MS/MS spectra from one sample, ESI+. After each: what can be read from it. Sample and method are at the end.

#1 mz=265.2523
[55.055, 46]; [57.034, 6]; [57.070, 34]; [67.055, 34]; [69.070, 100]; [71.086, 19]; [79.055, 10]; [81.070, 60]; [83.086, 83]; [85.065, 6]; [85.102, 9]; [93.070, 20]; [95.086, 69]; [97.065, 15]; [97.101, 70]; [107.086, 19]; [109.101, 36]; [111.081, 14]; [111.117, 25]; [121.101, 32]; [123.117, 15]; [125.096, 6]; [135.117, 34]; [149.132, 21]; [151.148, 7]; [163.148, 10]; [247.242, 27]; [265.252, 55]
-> Ion formula C18H33O+; adduct and structure open. Class: Fatty Acyls. Retention 5.9 min.
Peaks:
  265.252: C18H33O+ (precursor)
  247.242: C18H31+
  163.148: C12H19+
  151.148: C11H19+
  149.132: C11H17+
  135.117: C10H15+
  125.096: C8H13O+
  123.117: C9H15+
  121.101: C9H13+
  111.117: C8H15+
  111.081: C7H11O+
  109.101: C8H13+
  107.086: C8H11+
  97.101: C7H13+
  97.065: C6H9O+
  95.086: C7H11+
  93.070: C7H9+
  85.102: C6H13+
  85.065: C5H9O+
  83.086: C6H11+
  81.070: C6H9+
  79.055: C6H7+
  71.086: C5H11+
  69.070: C5H9+
  67.055: C5H7+
  57.070: C4H9+
  57.034: C3H5O+
  55.055: C4H7+

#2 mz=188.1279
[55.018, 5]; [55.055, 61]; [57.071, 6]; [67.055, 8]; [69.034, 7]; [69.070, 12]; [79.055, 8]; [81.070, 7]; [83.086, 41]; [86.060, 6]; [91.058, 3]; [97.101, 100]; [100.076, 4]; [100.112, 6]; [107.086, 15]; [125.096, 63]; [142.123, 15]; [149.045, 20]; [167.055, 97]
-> C9H18NO3+; most likely C9H17NO3 as [M+H]+. No structure assigned. Retention 5.7 min.
Peaks:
  142.123: C8H16NO+
  125.096: C8H13O+
  107.086: C8H11+
  100.112: C6H14N+
  97.101: C7H13+
  86.060: C4H8NO+
  83.086: C6H11+
  81.070: C6H9+
  79.055: C6H7+
  69.070: C5H9+
  69.034: C4H5O+
  67.055: C5H7+
  57.071: C4H9+
  55.055: C4H7+
  55.018: C3H3O+

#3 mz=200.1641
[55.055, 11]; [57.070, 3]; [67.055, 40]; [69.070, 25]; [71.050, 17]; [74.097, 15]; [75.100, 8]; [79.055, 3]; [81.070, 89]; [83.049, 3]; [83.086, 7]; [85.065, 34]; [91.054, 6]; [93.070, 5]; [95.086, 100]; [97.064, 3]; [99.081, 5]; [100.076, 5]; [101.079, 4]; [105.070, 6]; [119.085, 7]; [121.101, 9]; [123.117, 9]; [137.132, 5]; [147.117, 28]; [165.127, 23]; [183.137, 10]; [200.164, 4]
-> Ion formula C11H22NO2+; adduct and structure open. Retention 5.9 min.
Peaks:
  200.164: C11H22NO2+ (precursor)
  165.127: C11H17O+
  147.117: C11H15+
  137.132: C10H17+
  123.117: C9H15+
  121.101: C9H13+
  119.085: C9H11+
  105.070: C8H9+
  100.076: C5H10NO+
  99.081: C6H11O+
  95.086: C7H11+
  93.070: C7H9+
  91.054: C7H7+
  85.065: C5H9O+
  83.086: C6H11+
  81.070: C6H9+
  74.097: C4H12N+
  71.050: C4H7O+
  69.070: C5H9+
  67.055: C5H7+
  55.055: C4H7+

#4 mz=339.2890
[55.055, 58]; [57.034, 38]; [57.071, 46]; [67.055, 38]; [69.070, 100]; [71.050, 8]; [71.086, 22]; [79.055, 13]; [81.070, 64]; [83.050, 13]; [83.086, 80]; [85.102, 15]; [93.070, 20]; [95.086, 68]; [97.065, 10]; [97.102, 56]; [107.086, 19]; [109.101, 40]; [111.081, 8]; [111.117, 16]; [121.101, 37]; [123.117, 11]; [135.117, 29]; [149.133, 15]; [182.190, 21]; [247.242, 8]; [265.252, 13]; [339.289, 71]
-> Ion formula C21H39O3+; adduct and structure open. Class: Glycerolipids. Retention 5.8 min.
Peaks:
  339.289: C21H39O3+ (precursor)
  247.242: C18H31+
  149.133: C11H17+
  135.117: C10H15+
  123.117: C9H15+
  121.101: C9H13+
  111.117: C8H15+
  111.081: C7H11O+
  109.101: C8H13+
  107.086: C8H11+
  97.102: C7H13+
  97.065: C6H9O+
  95.086: C7H11+
  93.070: C7H9+
  85.102: C6H13+
  83.086: C6H11+
  83.050: C5H7O+
  81.070: C6H9+
  79.055: C6H7+
  71.086: C5H11+
  71.050: C4H7O+
  69.070: C5H9+
  67.055: C5H7+
  57.071: C4H9+
  57.034: C3H5O+
  55.055: C4H7+

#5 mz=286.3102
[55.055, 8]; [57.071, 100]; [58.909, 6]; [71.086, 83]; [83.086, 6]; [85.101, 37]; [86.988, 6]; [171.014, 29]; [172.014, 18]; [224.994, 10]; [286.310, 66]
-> Ion formula C18H40NO+; adduct and structure open. Retention 5.6 min.
Peaks:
  286.310: C18H40NO+ (precursor)
  85.101: C6H13+
  83.086: C6H11+
  71.086: C5H11+
  57.071: C4H9+
  55.055: C4H7+

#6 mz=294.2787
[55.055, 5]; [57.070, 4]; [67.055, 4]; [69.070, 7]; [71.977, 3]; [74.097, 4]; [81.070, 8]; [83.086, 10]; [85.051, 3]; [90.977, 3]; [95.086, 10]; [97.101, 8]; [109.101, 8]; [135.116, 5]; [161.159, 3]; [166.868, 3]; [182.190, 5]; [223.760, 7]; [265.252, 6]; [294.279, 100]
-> Ion formula C19H36NO+; adduct and structure open. Retention 5.9 min.
Peaks:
  294.279: C19H36NO+ (precursor)
  265.252: C18H33O+
  182.190: C12H24N+
  135.116: C10H15+
  109.101: C8H13+
  97.101: C7H13+
  95.086: C7H11+
  83.086: C6H11+
  81.070: C6H9+
  74.097: C4H12N+
  69.070: C5H9+
  67.055: C5H7+
  57.070: C4H9+
  55.055: C4H7+

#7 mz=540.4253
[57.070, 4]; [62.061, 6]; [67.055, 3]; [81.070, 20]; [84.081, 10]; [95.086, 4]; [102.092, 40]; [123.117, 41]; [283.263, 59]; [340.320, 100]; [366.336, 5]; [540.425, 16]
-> C31H58NO6+; most likely C31H57NO6 as [M+H]+. No structure assigned. Retention 5.3 min.
Peaks:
  540.425: C31H58NO6+ (precursor)
  340.320: C21H42NO2+
  283.263: C18H35O2+
  123.117: C9H15+
  102.092: C5H12NO+
  84.081: C5H10N+
  81.070: C6H9+
  62.061: C2H8NO+
  57.070: C4H9+
Possible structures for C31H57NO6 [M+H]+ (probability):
  CCCCCCCCCCCCCCCC(=O)OCCN1C(C)(C)CC(OC(=O)CCC(=O)O)CC1(C)C (in silico) (0.23)
  something else (0.77)

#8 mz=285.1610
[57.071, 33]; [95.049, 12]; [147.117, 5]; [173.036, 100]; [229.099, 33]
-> C15H26O3P+; most likely C15H25O3P as [M+H]+. No structure assigned. Class: Benzene and substituted derivatives. Retention 5.5 min.
Peaks:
  229.099: C11H18O3P+
  173.036: C7H10O3P+
  147.117: C11H15+
  57.071: C4H9+
Possible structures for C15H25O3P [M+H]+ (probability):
  (2,4-ditert-butylphenoxy)-methylphosphinic acid, CC(C)(C)c1ccc(OP(C)(=O)O)c(C(C)(C)C)c1 (0.32)
  (2,4-ditert-butylphenyl) methyl hydrogen phosphite, COP(O)Oc1ccc(C(C)(C)C)cc1C(C)(C)C (0.18)
  something else (0.50)

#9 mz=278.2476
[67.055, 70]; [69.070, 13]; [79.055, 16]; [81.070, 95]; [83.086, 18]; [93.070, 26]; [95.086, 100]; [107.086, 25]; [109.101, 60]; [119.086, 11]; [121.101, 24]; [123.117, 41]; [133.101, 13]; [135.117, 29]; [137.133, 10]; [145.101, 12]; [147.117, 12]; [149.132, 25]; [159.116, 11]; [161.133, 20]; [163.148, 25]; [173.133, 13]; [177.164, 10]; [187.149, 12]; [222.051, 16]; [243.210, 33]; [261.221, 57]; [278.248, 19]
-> Ion formula C18H32NO+; adduct and structure open. Class: Fatty Acyls. Retention 5.7 min.
Peaks:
  278.248: C18H32NO+ (precursor)
  261.221: C18H29O+
  243.210: C18H27+
  177.164: C13H21+
  163.148: C12H19+
  161.133: C12H17+
  149.132: C11H17+
  147.117: C11H15+
  145.101: C11H13+
  137.133: C10H17+
  135.117: C10H15+
  133.101: C10H13+
  123.117: C9H15+
  121.101: C9H13+
  119.086: C9H11+
  109.101: C8H13+
  107.086: C8H11+
  95.086: C7H11+
  93.070: C7H9+
  83.086: C6H11+
  81.070: C6H9+
  79.055: C6H7+
  69.070: C5H9+
  67.055: C5H7+

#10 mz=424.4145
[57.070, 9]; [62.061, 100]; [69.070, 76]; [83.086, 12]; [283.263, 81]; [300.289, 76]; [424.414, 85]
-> C27H54NO2+; most likely C27H53NO2 as [M+H]+. No structure assigned. Class: Fatty Acyls. Retention 5.4 min.
Peaks:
  424.414: C27H54NO2+ (precursor)
  300.289: C18H38NO2+
  283.263: C18H35O2+
  83.086: C6H11+
  69.070: C5H9+
  62.061: C2H8NO+
  57.070: C4H9+
Possible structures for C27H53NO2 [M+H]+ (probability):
  CCCCCCCCCCCCCCCC(=O)OCCN1C(C)(C)CCCC1(C)C (in silico) (0.19)
  something else (0.81)

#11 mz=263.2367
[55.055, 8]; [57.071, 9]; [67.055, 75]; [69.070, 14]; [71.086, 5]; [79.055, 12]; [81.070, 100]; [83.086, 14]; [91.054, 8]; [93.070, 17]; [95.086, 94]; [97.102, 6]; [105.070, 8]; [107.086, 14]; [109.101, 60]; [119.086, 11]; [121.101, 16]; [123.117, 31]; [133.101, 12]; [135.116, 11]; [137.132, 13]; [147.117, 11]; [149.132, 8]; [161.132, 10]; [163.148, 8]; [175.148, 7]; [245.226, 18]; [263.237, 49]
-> Ion formula C18H31O+; adduct and structure open. Retention 5.8 min.
Peaks:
  263.237: C18H31O+ (precursor)
  245.226: C18H29+
  175.148: C13H19+
  163.148: C12H19+
  161.132: C12H17+
  149.132: C11H17+
  147.117: C11H15+
  137.132: C10H17+
  135.116: C10H15+
  133.101: C10H13+
  123.117: C9H15+
  121.101: C9H13+
  119.086: C9H11+
  109.101: C8H13+
  107.086: C8H11+
  105.070: C8H9+
  97.102: C7H13+
  95.086: C7H11+
  93.070: C7H9+
  91.054: C7H7+
  83.086: C6H11+
  81.070: C6H9+
  79.055: C6H7+
  71.086: C5H11+
  69.070: C5H9+
  67.055: C5H7+
  57.071: C4H9+
  55.055: C4H7+

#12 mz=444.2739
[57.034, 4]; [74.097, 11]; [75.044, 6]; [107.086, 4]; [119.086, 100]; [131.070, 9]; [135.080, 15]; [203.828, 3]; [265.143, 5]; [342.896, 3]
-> Formula only (level 4): ion C26H38NO5+; adduct uncertain. Retention 5.4 min.
Peaks:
  265.143: C15H21O4+
  135.080: C9H11O+
  131.070: C6H11O3+
  119.086: C9H11+
  107.086: C8H11+
  75.044: C3H7O2+
  74.097: C4H12N+

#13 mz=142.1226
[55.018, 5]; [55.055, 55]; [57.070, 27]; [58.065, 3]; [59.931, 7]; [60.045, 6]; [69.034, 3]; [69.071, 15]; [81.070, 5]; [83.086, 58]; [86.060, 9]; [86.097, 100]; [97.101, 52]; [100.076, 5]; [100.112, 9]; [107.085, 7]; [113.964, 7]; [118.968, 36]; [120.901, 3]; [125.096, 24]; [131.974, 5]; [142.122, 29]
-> Ion formula C8H16NO+; adduct and structure open. Retention 5.7 min.
Peaks:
  142.122: C8H16NO+ (precursor)
  125.096: C8H13O+
  107.085: C8H11+
  100.112: C6H14N+
  100.076: C5H10NO+
  97.101: C7H13+
  86.097: C5H12N+
  86.060: C4H8NO+
  83.086: C6H11+
  81.070: C6H9+
  69.071: C5H9+
  60.045: C2H6NO+
  57.070: C4H9+
  55.055: C4H7+
  55.018: C3H3O+

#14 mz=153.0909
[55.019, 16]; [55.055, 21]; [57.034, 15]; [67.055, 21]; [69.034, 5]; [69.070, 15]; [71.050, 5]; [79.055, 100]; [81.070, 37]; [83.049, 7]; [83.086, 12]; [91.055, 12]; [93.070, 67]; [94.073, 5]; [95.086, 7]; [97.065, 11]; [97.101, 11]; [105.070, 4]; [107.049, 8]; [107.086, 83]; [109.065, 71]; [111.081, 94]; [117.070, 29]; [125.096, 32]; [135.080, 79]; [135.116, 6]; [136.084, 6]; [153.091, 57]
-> Ion formula C9H13O2+; adduct and structure open. Retention 5.7 min.
Peaks:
  153.091: C9H13O2+ (precursor)
  135.080: C9H11O+
  125.096: C8H13O+
  117.070: C9H9+
  111.081: C7H11O+
  109.065: C7H9O+
  107.086: C8H11+
  107.049: C7H7O+
  105.070: C8H9+
  97.101: C7H13+
  97.065: C6H9O+
  95.086: C7H11+
  93.070: C7H9+
  91.055: C7H7+
  83.086: C6H11+
  83.049: C5H7O+
  81.070: C6H9+
  79.055: C6H7+
  71.050: C4H7O+
  69.070: C5H9+
  69.034: C4H5O+
  67.055: C5H7+
  57.034: C3H5O+
  55.055: C4H7+
  55.019: C3H3O+

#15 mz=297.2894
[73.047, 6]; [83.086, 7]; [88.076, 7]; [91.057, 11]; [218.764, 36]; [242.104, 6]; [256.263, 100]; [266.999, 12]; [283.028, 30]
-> Ion formula C18H37N2O+; adduct and structure open. This ion alone may not settle the call. Retention 5.9 min.
Peaks:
  256.263: C16H34NO+
  88.076: C4H10NO+
  83.086: C6H11+

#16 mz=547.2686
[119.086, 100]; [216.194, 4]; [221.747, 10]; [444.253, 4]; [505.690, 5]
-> Not annotated. Retention 5.8 min.

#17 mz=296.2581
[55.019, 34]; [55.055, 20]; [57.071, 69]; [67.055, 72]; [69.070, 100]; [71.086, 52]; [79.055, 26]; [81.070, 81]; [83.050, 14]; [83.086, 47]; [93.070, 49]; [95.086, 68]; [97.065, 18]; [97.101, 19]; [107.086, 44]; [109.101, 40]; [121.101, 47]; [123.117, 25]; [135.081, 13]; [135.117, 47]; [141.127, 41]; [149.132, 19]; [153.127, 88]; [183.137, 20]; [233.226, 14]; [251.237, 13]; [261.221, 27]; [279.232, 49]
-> Ion formula C18H34NO2+; adduct and structure open. Retention 5.4 min.
Peaks:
  279.232: C18H31O2+
  261.221: C18H29O+
  251.237: C17H31O+
  233.226: C17H29+
  183.137: C11H19O2+
  153.127: C10H17O+
  149.132: C11H17+
  141.127: C9H17O+
  135.117: C10H15+
  135.081: C9H11O+
  123.117: C9H15+
  121.101: C9H13+
  109.101: C8H13+
  107.086: C8H11+
  97.101: C7H13+
  97.065: C6H9O+
  95.086: C7H11+
  93.070: C7H9+
  83.086: C6H11+
  83.050: C5H7O+
  81.070: C6H9+
  79.055: C6H7+
  71.086: C5H11+
  69.070: C5H9+
  67.055: C5H7+
  57.071: C4H9+
  55.055: C4H7+
  55.019: C3H3O+

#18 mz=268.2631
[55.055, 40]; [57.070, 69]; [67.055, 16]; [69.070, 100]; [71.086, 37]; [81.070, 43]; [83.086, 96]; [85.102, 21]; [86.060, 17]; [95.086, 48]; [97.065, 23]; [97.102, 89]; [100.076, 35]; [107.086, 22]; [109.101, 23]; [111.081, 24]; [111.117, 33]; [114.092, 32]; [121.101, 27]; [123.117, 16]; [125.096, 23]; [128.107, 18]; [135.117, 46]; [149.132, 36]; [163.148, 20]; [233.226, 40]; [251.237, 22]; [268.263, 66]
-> Ion formula C17H34NO+; adduct and structure open. Class: Fatty Acyls. Retention 5.8 min.
Peaks:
  268.263: C17H34NO+ (precursor)
  251.237: C17H31O+
  233.226: C17H29+
  135.117: C10H15+
  128.107: C7H14NO+
  125.096: C8H13O+
  123.117: C9H15+
  121.101: C9H13+
  114.092: C6H12NO+
  111.117: C8H15+
  111.081: C7H11O+
  109.101: C8H13+
  107.086: C8H11+
  100.076: C5H10NO+
  97.102: C7H13+
  97.065: C6H9O+
  95.086: C7H11+
  86.060: C4H8NO+
  85.102: C6H13+
  83.086: C6H11+
  81.070: C6H9+
  71.086: C5H11+
  69.070: C5H9+
  67.055: C5H7+
  57.070: C4H9+
  55.055: C4H7+

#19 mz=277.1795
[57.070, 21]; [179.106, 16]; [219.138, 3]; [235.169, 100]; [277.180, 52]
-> Ion formula C17H25O3+; adduct and structure open. Retention 5.6 min.
Peaks:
  277.180: C17H25O3+ (precursor)
  235.169: C15H23O2+
  179.106: C11H15O2+
  57.070: C4H9+

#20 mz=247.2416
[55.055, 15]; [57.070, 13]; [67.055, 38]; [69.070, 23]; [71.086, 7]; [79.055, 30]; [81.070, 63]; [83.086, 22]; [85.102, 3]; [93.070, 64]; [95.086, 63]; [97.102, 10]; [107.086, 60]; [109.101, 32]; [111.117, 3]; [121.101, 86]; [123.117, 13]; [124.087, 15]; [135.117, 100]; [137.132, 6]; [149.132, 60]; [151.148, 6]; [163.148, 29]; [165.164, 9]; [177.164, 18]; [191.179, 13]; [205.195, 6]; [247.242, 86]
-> Ion formula C18H31+; adduct and structure open. Retention 5.9 min.
Peaks:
  247.242: C18H31+ (precursor)
  205.195: C15H25+
  191.179: C14H23+
  177.164: C13H21+
  165.164: C12H21+
  163.148: C12H19+
  151.148: C11H19+
  149.132: C11H17+
  137.132: C10H17+
  135.117: C10H15+
  123.117: C9H15+
  121.101: C9H13+
  109.101: C8H13+
  107.086: C8H11+
  97.102: C7H13+
  95.086: C7H11+
  93.070: C7H9+
  83.086: C6H11+
  81.070: C6H9+
  79.055: C6H7+
  71.086: C5H11+
  69.070: C5H9+
  67.055: C5H7+
  57.070: C4H9+
  55.055: C4H7+

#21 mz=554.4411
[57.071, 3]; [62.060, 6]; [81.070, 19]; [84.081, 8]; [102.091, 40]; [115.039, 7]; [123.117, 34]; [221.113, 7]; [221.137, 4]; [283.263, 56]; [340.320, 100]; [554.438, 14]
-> Ion formula C32H60NO6+; adduct and structure open. Class: Fatty Acyls. Retention 5.5 min.
Peaks:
  554.438: C32H60NO6+ (precursor)
  340.320: C21H42NO2+
  283.263: C18H35O2+
  123.117: C9H15+
  115.039: C5H7O3+
  102.091: C5H12NO+
  84.081: C5H10N+
  81.070: C6H9+
  62.060: C2H8NO+

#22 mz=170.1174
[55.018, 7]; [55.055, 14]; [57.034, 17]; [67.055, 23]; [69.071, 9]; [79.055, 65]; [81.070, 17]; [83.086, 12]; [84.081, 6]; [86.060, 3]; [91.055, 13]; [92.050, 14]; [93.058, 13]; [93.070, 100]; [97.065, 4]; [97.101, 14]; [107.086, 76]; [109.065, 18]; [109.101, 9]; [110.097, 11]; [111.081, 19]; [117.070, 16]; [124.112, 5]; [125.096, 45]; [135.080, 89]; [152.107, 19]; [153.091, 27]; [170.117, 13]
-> Ion formula C9H16NO2+; adduct and structure open. Retention 5.7 min.
Peaks:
  170.117: C9H16NO2+ (precursor)
  153.091: C9H13O2+
  152.107: C9H14NO+
  135.080: C9H11O+
  125.096: C8H13O+
  124.112: C8H14N+
  117.070: C9H9+
  111.081: C7H11O+
  110.097: C7H12N+
  109.101: C8H13+
  109.065: C7H9O+
  107.086: C8H11+
  97.101: C7H13+
  97.065: C6H9O+
  93.070: C7H9+
  93.058: C6H7N+•
  92.050: C6H6N+
  91.055: C7H7+
  84.081: C5H10N+
  83.086: C6H11+
  81.070: C6H9+
  79.055: C6H7+
  69.071: C5H9+
  67.055: C5H7+
  57.034: C3H5O+
  55.055: C4H7+
  55.018: C3H3O+

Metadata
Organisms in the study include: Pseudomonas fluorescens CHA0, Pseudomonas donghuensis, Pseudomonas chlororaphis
Acquired on: Q Exactive HF
Preparation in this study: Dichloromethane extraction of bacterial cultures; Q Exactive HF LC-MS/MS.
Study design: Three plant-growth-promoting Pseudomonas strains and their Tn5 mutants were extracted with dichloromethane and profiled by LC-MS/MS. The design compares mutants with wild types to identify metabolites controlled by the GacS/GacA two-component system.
Extract: dichloromethane
Project: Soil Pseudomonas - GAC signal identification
